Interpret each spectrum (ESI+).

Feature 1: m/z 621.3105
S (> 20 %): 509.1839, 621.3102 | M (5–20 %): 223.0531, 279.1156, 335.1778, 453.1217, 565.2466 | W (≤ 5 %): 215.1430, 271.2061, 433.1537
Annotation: Ion C33H51O7P2+, likely [M+H]+ of C33H50O7P2; structure open. Class: Benzene and substituted derivatives. Retention 4.9 min.
Structure candidates for C33H50O7P2 [M+H]+, most likely first: CC(C)(C)c1ccc(OP2OCC3(CO2)COP(=O)(Oc2ccc(C(C)(C)C)cc2C(C)(C)C)OC3)c(C(C)(C)C)c1 0.30 | CC(C)(C)c1ccc(OP2(=O)OCC3(CO2)COP(=O)(c2ccc(C(C)(C)C)cc2C(C)(C)C)OC3)c(C(C)(C)C)c1 (in silico) 0.04 | something else 0.66
Assigned peaks: m/z 215.1430 C15H19O+ | m/z 223.0531 C11H12O3P+ | m/z 271.2061 C19H27O+ | m/z 279.1156 C15H20O3P+ | m/z 433.1537 C19H31O7P2+ | m/z 453.1217 C21H27O7P2+ | m/z 509.1839 C25H35O7P2+ | m/z 565.2466 C29H43O7P2+ (loss of C4H8) | m/z 621.3102 precursor

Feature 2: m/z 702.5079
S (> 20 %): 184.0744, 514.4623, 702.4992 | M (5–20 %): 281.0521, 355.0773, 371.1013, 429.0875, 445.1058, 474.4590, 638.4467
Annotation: phosphatidylcholine; PC 30:2; C38H72NO8P; [M+H]+. Retention 5.2 min.
Assigned peaks: m/z 184.0744 C5H15NO4P+ | m/z 514.4623 C34H60NO2+

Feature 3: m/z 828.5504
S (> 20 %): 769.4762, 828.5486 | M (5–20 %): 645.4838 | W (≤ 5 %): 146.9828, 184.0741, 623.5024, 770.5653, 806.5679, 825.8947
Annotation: Ion C46H80NNaO8P+, likely [M+Na]+ of C46H80NO8P; structure open. Retention 6.2 min.
Assigned peaks: m/z 769.4762 C43H71NaO8P+ (loss of C3H9N) | m/z 828.5486 precursor

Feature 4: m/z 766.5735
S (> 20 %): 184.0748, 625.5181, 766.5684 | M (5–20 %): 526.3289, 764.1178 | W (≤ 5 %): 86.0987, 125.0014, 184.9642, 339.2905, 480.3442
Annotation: ether phosphatidylcholine; PC O-36:5; C44H80NO7P; [M+H]+. Retention 6.6 min.
Assigned peaks: m/z 184.0748 C5H15NO4P+ | m/z 339.2905 C21H39O3+ | m/z 480.3442 C24H51NO6P+ | m/z 526.3289 C28H49NO6P+ | m/z 766.5684 precursor

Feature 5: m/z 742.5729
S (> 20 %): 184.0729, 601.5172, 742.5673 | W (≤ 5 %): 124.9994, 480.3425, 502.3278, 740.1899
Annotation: Lipid: PC O-34:3 (C42H80NO7P, [M+H]+). Retention 6.6 min.
Assigned peaks: m/z 184.0729 C5H15NO4P+ | m/z 502.3278 C26H49NO6P+ | m/z 601.5172 C39H69O4+

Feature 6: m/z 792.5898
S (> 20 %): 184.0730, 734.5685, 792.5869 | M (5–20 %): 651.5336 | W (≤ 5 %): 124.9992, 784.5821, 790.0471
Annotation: [M+H]+ of PC O-38:6, C46H82NO7P (rule-based lipid annotation). Retention 6.6 min.
Assigned peaks: m/z 184.0730 C5H15NO4P+ | m/z 792.5869 precursor

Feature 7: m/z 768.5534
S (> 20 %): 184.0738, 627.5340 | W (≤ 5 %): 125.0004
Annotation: The ion is C43H79NO8P+. Retention 6.9 min.
Assigned peaks: m/z 184.0738 C5H15NO4P+ | m/z 627.5340 C41H71O4+

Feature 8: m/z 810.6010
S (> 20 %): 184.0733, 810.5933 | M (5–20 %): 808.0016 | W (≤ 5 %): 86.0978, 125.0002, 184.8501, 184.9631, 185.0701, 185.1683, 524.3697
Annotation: Fragments are those of a phosphatidylcholine. Mass fits PC 38:4, C46H84NO8P, as [M+H]+. Only the total of carbons and double bonds is known. Retention 6.9 min.
Assigned peaks: m/z 125.0002 C2H6O4P+ | m/z 184.0733 C5H15NO4P+ | m/z 524.3697 C26H55NO7P+

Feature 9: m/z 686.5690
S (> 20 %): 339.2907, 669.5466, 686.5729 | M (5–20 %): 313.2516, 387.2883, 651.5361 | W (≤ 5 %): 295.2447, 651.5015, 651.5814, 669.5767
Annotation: diacylglycerol; DG 18:1_22:5; C43H72O5; [M+NH4]+. Retention 7.9 min.
Assigned peaks: m/z 295.2447 C22H31+ | m/z 313.2516 C22H33O+ | m/z 339.2907 C21H39O3+ | m/z 387.2883 C25H39O3+ | m/z 651.5361 C43H71O4+ (loss of H2O + NH3) | m/z 669.5466 C43H73O5+ (loss of NH3) | m/z 686.5729 precursor

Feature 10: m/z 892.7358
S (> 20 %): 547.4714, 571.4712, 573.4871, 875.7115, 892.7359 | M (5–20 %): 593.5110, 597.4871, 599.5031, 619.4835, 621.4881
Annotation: The ion is C57H98NO6+. Retention 9.9 min.
Assigned peaks: m/z 547.4714 C35H63O4+ | m/z 571.4712 C37H63O4+ | m/z 573.4871 C37H65O4+ | m/z 597.4871 C39H65O4+ | m/z 599.5031 C39H67O4+ | m/z 619.4835 C37H65NO6+• | m/z 621.4881 C41H65O4+ | m/z 875.7115 C57H95O6+ (loss of NH3) | m/z 892.7359 precursor

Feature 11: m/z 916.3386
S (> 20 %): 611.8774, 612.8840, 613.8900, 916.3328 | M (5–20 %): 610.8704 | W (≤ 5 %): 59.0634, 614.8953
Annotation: No annotation. Retention 10.5 min.

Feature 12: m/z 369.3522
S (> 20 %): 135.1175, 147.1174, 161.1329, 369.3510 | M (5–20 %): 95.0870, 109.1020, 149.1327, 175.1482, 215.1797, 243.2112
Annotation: The ion is C27H45+. Class: Steroids and steroid derivatives. Retention 10.8 min.
Assigned peaks: m/z 109.1020 C8H13+ | m/z 135.1175 C10H15+ | m/z 147.1174 C11H15+ | m/z 149.1327 C11H17+ | m/z 161.1329 C12H17+ | m/z 175.1482 C13H19+ | m/z 215.1797 C16H23+ | m/z 243.2112 C18H27+ | m/z 369.3510 precursor

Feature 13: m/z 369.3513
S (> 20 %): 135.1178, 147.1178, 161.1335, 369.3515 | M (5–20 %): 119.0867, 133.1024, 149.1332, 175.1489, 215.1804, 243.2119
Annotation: The ion is C27H45+. Class: Steroids and steroid derivatives. Retention 11.0 min.
Assigned peaks: m/z 119.0867 C9H11+ | m/z 133.1024 C10H13+ | m/z 135.1178 C10H15+ | m/z 147.1178 C11H15+ | m/z 149.1332 C11H17+ | m/z 161.1335 C12H17+ | m/z 175.1489 C13H19+ | m/z 215.1804 C16H23+ | m/z 243.2119 C18H27+ | m/z 369.3515 precursor

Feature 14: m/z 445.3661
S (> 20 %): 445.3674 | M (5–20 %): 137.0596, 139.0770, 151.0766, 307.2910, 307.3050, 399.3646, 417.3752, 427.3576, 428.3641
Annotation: The ion is C29H49O3+. Retention 11.4 min.
Structure candidates for C29H48O3 [M+H]+, most likely first: b-hydroxy-4b-methyl-5a-cholest-7-ene-4a-carboxylate, CC(C)CCCC(C)C1CCC2C3=CCC4C(C)(CCC(O)C4(C)C(=O)O)C3CCC21C 0.10 | something else 0.90
Assigned peaks: m/z 137.0596 C8H9O2+ | m/z 151.0766 C9H11O2+ | m/z 399.3646 C28H47O+ (loss of CH2O2) | m/z 417.3752 C28H49O2+ (loss of CO) | m/z 427.3576 C29H47O2+ (loss of H2O) | m/z 428.3641 C29H48O2+• | m/z 445.3674 precursor

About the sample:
Source: Homo sapiens
Study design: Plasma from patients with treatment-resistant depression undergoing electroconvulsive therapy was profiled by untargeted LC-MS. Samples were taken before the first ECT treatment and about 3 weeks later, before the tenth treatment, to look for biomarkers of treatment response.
Sample: material: blood plasma; method: QTOF positive mode; treatment: electroconvulsive therapy; time: about 3 weeks, before tenth ECT; clinical group: treatment-resistant depression
Project: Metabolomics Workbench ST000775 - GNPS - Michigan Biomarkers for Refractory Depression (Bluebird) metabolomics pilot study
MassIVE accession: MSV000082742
